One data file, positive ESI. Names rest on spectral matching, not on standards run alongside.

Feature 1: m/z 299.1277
105.043/33, 107.049/467 = C7H7O+, 108.054/64, 115.054/68, 121.063/63, 123.042/70, 133.064/1000 = C9H9O+, 134.070/80, 135.044/30, 141.065/31, 141.094/44, 145.065/254 = C10H9O+, 147.061/30, 149.061/76, 154.061/39, 159.081/171 = C11H11O+, 160.084/37, 178.068/32, 189.069/32, 220.091/30, 221.121/34, 235.113/47 = C17H15O+ loss of CH2O2 + H2O, 240.758/42, 245.095/33 = C18H13O+ loss of 3 H2O, 246.107/39, 247.083/56, 253.123/137 = C17H17O2+ loss of CH2O2, 254.120/58, 257.256/39, 263.104/152, 264.107/108, 281.118/613 = C18H17O3+ loss of H2O, 282.128/43, 289.105/31, 289.691/39, 299.129/284 = precursor
Identity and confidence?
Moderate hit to Enterolactone, O=C1OCC(Cc2cccc(O)c2)C1Cc1cccc(O)c1; C18H18O4 as [M+H]+. The formula is firmer than the structure. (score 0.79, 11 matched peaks). It comes off at 230 s.

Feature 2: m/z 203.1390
82.063/47, 86.096/254 = C5H12N+, 88.039/227 = C3H6NO2+, 90.031/56, 95.060/60 = C5H7N2+, 98.102/82, 102.056/82 = C4H8NO2+, 105.071/58, 112.026/60, 116.069/56, 119.016/78, 125.026/78, 126.965/47, 129.020/76, 132.102/1000 = C6H14NO2+ loss of C3H5NO, 135.039/58, 136.015/52, 140.108/124 = C8H14NO+ loss of CH5NO2, 144.101/287, 150.074/70, 151.146/60, 156.136/192, 157.050/52, 157.135/245, 158.078/66, 158.117/404 = C8H16NO2+ loss of CH3NO, 159.114/80, 162.070/72, 167.052/52, 171.054/68, 180.068/58, 181.034/76, 185.126/91, 186.076/97, 191.007/49, 203.139/734 = precursor
Annotation?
Ion C9H19N2O3+, likely [M+H]+ of C9H18N2O3; structure open. Class: Carboxylic acids and derivatives. It comes off at 32 s.
Ranked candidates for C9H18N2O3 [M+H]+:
Ala-Leu, CC(C)CC(NC(=O)C(C)N)C(=O)O: 0.26
Ala-Ile, CCC(C)C(NC(=O)C(C)N)C(=O)O: 0.19
none of these: 0.55

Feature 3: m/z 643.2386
84.044/58, 123.046/64, 127.039/106 = C6H7O3+, 137.058/67, 142.077/62, 149.062/118, 150.069/60, 151.038/1000 = C8H7O3+, 169.050/251 = C8H9O4+, 170.057/62, 173.058/78, 180.107/80, 181.049/80 = C9H9O4+, 203.092/84 = C9H15O5+, 295.076/100 = C21H11O2+, 303.162/62, 313.095/242, 315.122/106 = C18H19O5+, 317.150/76, 327.096/97, 331.153/118 = C19H23O5+, 333.172/107, 337.112/184 = C13H21O10+, 338.104/62, 338.143/75, 345.145/106, 346.149/76, 347.150/67 = C19H23O6+, 415.175/64 = C23H27O7+, 419.186/80 = C26H27O5+, 490.160/84, 515.124/75, 540.862/66, 626.393/76, 641.239/64, 641.378/66
What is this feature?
Composition C33H39O13+; not identified further. It comes off at 203 s.

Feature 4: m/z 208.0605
105.034/36, 116.049/28, 134.061/40, 144.047/61, 162.055/1000 = C9H8NO2+ loss of CH2O2, 163.057/108, 190.050/276 = C10H8NO3+ loss of H2O, 191.054/44, 208.060/218 = precursor
What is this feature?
Ion C10H10NO4+, likely [M+H]+ of C10H9NO4; structure open. It comes off at 95 s.
Ranked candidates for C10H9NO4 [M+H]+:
2-(6-hydroxy-2-oxo-1,3-dihydroindol-3-yl)acetic acid, O=C(O)CC1C(=O)Nc2cc(O)ccc21: 0.08
2-(7-hydroxy-2-oxo-1,3-dihydroindol-3-yl)acetic acid, O=C(O)CC1C(=O)Nc2c(O)cccc21: 0.07
2-(5-hydroxy-2-oxo-1,3-dihydroindol-3-yl)acetic acid, O=C(O)CC1C(=O)Nc2ccc(O)cc21 (in silico): 0.05
none of these: 0.80

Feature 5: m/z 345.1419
86.025/34 = C3H4NO2+, 86.099/109, 87.102/39, 105.033/165 = C7H5O+, 106.037/40, 123.072/35, 163.075/720 = C10H11O2+, 164.080/260, 171.069/63, 181.050/243 = C9H9O4+, 182.084/50, 183.082/50, 185.164/79, 199.061/59 = C9H11O5+, 204.062/50, 209.161/57, 211.081/43, 213.159/339, 214.163/43, 216.129/39, 224.082/35, 231.170/40, 239.172/34, 240.169/35, 255.155/42, 255.176/38, 267.120/34 = C12H20NaO5+ loss of C4H2N2, 284.160/34, 298.090/36, 299.102/43 = C14H16N2NaO4+ loss of C2H6O, 325.218/43, 328.179/48, 336.171/35, 343.180/47, 343.228/236, 345.142/1000 = precursor
Best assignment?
Composition C16H22N2NaO5+; not identified further. This ion alone may not settle the call. It comes off at 158 s.

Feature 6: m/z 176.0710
83.086/167, 111.020/69, 114.950/53, 119.035/66, 121.099/90, 130.031/53, 130.065/1000 = C9H8N+ loss of CH2O2, 132.963/63, 148.080/87, 151.814/45, 152.076/87, 157.072/69, 159.969/45, 176.071/923 = precursor
Identity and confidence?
Ion C10H10NO2+, likely [M+H]+ of C10H9NO2; structure open. It comes off at 175 s.
Ranked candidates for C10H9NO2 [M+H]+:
Indole-3-acetic acid, O=C(O)Cc1c[nH]c2ccccc12: 0.19
none of these: 0.81

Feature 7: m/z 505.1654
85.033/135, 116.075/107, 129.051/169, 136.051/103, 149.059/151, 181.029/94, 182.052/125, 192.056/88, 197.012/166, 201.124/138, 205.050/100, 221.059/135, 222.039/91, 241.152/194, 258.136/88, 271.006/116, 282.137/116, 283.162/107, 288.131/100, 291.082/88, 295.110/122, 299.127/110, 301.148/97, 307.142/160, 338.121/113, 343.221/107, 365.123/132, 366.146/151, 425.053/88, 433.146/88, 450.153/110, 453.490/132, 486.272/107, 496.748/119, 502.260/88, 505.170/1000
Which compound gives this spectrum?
Not annotated. It comes off at 141 s.

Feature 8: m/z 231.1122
105.031/78, 116.003/80, 119.088/60, 128.043/57, 130.065/62 = C9H8N+, 139.070/68, 143.077/140, 144.114/83, 146.063/137, 147.947/68, 151.050/55 = C7H7N2O2+ loss of C6H8, 154.093/80, 156.077/70, 158.096/1000 = C11H12N+ loss of C2H3NO2, 163.076/57 = C10H11O2+ loss of C3H4N2, 167.042/100, 169.047/78, 170.088/60, 170.127/73, 171.094/62, 181.050/97, 185.114/107, 186.140/122, 187.121/75, 188.071/200 = C11H10NO2+ loss of C2H5N, 204.018/60, 207.141/80, 212.089/70, 212.169/68, 213.107/60, 214.086/520 = C13H12NO2+ loss of NH3, 214.988/100, 216.139/70, 220.054/105, 229.130/62, 231.108/228
Which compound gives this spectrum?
Composition C13H15N2O2+; not identified further. It comes off at 106 s.

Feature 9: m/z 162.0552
83.015/11, 91.043/14, 105.032/17, 106.035/12, 106.068/13, 116.044/34, 119.063/12, 120.042/13, 127.072/11, 127.980/14, 133.054/14, 134.059/17, 143.005/8, 144.044/273 = C9H6NO+ loss of H2O, 145.050/21, 148.037/8, 150.993/11, 153.026/10, 160.041/7, 162.055/1000 = precursor
Best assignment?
Composition C9H8NO2+; not identified further. May be an in-source fragment. It comes off at 40 s.

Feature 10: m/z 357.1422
78.106/63, 99.081/54 = C6H11O+, 105.033/125 = C7H5O+, 130.048/59 = C3H9NNaO3+, 131.090/54, 145.021/61, 148.049/58, 156.135/74, 163.075/595 = C10H11O2+, 164.108/65 = C10H14NO+, 169.139/59, 179.075/106, 183.080/59 = C13H11O+, 202.086/59 = C12H12NO2+, 227.106/56 = C15H15O2+, 238.055/56, 243.179/63, 252.108/61, 260.073/86, 263.083/84, 277.100/80, 281.125/178, 299.103/54, 299.141/106, 303.111/61, 305.223/65, 323.143/58, 325.115/978 = C16H18N2NaO4+ loss of CH4O, 326.120/173, 330.200/73, 341.181/76, 341.270/65, 352.092/73, 355.180/160, 355.207/143, 357.142/1000 = precursor
What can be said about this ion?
Ion C17H22N2NaO5+, likely [M+Na]+ of C17H22N2O5; structure open. This ion alone may not settle the call. It comes off at 196 s.

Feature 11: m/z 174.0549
99.049/65, 118.066/63, 128.051/166, 131.974/55, 132.004/192, 132.041/50, 132.103/33, 132.998/39, 143.058/70, 145.052/50, 146.060/1000 = C9H8NO+ loss of CO, 150.015/42, 152.032/31, 152.055/63, 155.063/31, 155.108/42, 169.038/57, 174.056/31 = precursor
Best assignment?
Ion C10H8NO2+, likely [M+H]+ of C10H7NO2; structure open. It comes off at 131 s.
Ranked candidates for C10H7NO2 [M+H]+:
N-Phenylmaleimide, O=C1C=CC(=O)N1c1ccccc1: 0.09
2-aminonaphthalene-1,4-dione, NC1=CC(=O)c2ccccc2C1=O: 0.04
none of these: 0.87

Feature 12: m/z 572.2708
137.061/61, 157.102/52 = C12H13+, 161.061/68, 163.075/92 = C10H11O2+, 167.071/1000 = C9H11O3+, 168.073/135, 173.103/35, 177.091/66 = C11H13O2+, 179.075/36, 181.078/34, 187.074/61, 193.086/130 = C11H13O3+, 197.089/39, 199.089/45, 219.106/61, 233.118/78 = C14H17O3+, 251.128/48 = C14H19O4+, 261.108/49, 337.107/160, 347.251/41, 355.148/85, 356.158/68, 365.134/137, 384.147/41, 387.179/201, 405.190/698 = C22H29O7+, 406.198/133 = C22H30O7+•, 407.204/66, 423.070/34, 423.204/512 = C25H29NO5+•, 424.207/108, 425.211/48, 426.230/53, 442.176/41, 570.276/56, 572.277/66
Identity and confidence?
Composition C27H42NO12+; not identified further. It comes off at 173 s.

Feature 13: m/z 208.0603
144.044/87 = C9H6NO+ loss of CH2O2 + H2O, 162.055/1000 = C9H8NO2+ loss of CH2O2, 163.058/101, 190.049/300 = C10H8NO3+ loss of H2O, 191.052/29, 208.060/261 = precursor
Annotation?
Composition C10H10NO4+; not identified further. It comes off at 40 s.

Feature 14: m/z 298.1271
87.031/25, 105.071/31, 115.055/20, 120.080/154, 130.066/61 = C9H8N+, 131.060/41, 132.080/81 = C9H10N+, 134.100/29, 144.081/52 = C10H10N+, 147.116/31, 150.055/21, 156.079/49, 162.090/37, 166.086/82 = C9H12NO2+, 168.081/27, 178.059/35, 178.089/20, 181.100/21, 192.110/27, 193.044/21, 208.100/27, 216.102/92 = C13H14NO2+ loss of CH6O4, 218.967/20, 234.112/436 = C13H16NO3+ loss of CH2O2 + H2O, 235.116/111, 239.106/21, 244.100/27, 252.127/62, 253.129/29, 262.108/332 = C14H16NO4+ loss of 2 H2O, 263.111/44, 280.118/1000 = C14H18NO5+ loss of H2O, 280.880/23, 281.120/176, 296.155/23, 298.124/144
What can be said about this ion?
Ion C14H20NO6+, likely [M+H]+ of C14H19NO6; structure open. Class: Carboxylic acids and derivatives. It comes off at 33 s.
Ranked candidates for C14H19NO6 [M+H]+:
O=C(O)C(Cc1ccccc1)NCC1(O)OCC(O)C1O: 0.24
O=C(O)C(Cc1ccccc1)NCC(=O)C(O)C(O)CO: 0.19
none of these: 0.57

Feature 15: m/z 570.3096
121.065/62 = C8H9O+, 151.147/53, 161.137/69 = C9H21S+, 162.083/46, 168.063/49, 209.151/46, 237.051/46, 255.213/154 = C16H31S+, 256.217/49, 261.110/72, 301.162/52 = C19H25OS+, 301.213/49, 337.103/135, 339.125/97 = C17H23O5S+, 340.130/45, 353.178/70 = C19H29O4S+, 365.290/57 = C19H41O6+, 367.286/50 = C22H39O4+, 371.144/68, 394.312/188 = C27H40NO+, 412.320/259 = C27H42NO2+, 413.323/124, 430.332/58 = C27H44NO3+, 447.170/53, 454.330/51 = C26H46O6+•, 463.266/61, 472.347/58, 510.291/230 = C27H44NO6S+ loss of C2H4O2, 511.284/47, 512.311/78, 533.323/53, 552.302/89 = C29H46NO7S+ loss of H2O, 567.304/110, 567.383/80, 568.261/59, 570.309/1000 = precursor
What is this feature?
Composition C29H48NO8S+; not identified further. It comes off at 229 s.

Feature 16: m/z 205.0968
115.053/27, 118.064/43, 130.064/29, 132.079/82, 143.072/31, 144.081/88 = C10H10N+ loss of CH3NO2, 146.059/343, 159.092/73 = C10H11N2+ loss of CH2O2, 170.061/44, 188.070/1000 = C11H10NO2+ loss of NH3, 189.072/96, 205.098/140 = precursor
Annotation?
Neutral formula C11H12N2O2 ([M+H]+); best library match Tryptophan, SMILES NC(Cc1c[nH]c2ccccc12)C(=O)O. The spectrum does not separate it from O=C(O)CNCc1c[nH]c2ccccc12. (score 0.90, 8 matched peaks). It comes off at 52 s.

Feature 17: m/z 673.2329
153.054/33, 155.071/26, 181.050/1000 = C9H9O4+, 182.054/85, 185.081/78 = C9H13O4+, 197.081/35, 199.060/107 = C9H11O5+, 277.111/26, 295.122/39, 301.087/21, 303.133/21, 313.134/54, 325.097/33, 343.103/190 = C15H19O9+, 344.102/61
Annotation?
Composition C30H41O17+; not identified further. It comes off at 176 s.

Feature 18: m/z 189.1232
83.052/21, 86.097/468 = C5H12N+, 87.095/24, 99.045/22, 114.024/30, 115.047/21, 116.057/23, 119.978/29, 120.078/25, 128.935/22, 132.102/983 = C6H14NO2+ loss of C2H3NO, 133.107/33, 143.042/28, 143.118/1000 = C7H15N2O+ loss of CH2O2, 144.122/44, 147.116/34, 157.107/22, 164.977/22, 166.039/57, 171.049/21, 171.112/70 = C8H15N2O2+ loss of H2O, 179.043/23, 187.110/33, 189.122/836 = precursor
What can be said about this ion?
Ion C8H17N2O3+, likely [M+H]+ of C8H16N2O3; structure open. Class: Carboxylic acids and derivatives. It comes off at 37 s.
Ranked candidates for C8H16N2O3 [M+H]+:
Gly-Ile, CCC(C)C(NC(=O)CN)C(=O)O: 0.15
Gly-Leu, CC(C)CC(NC(=O)CN)C(=O)O: 0.12
none of these: 0.73

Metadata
Species: Homo sapiens
MS platform: maXis
Study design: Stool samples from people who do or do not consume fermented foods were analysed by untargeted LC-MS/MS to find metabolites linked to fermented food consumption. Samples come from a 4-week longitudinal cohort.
Sample metadata: material: feces
Project: Danone fermentation study
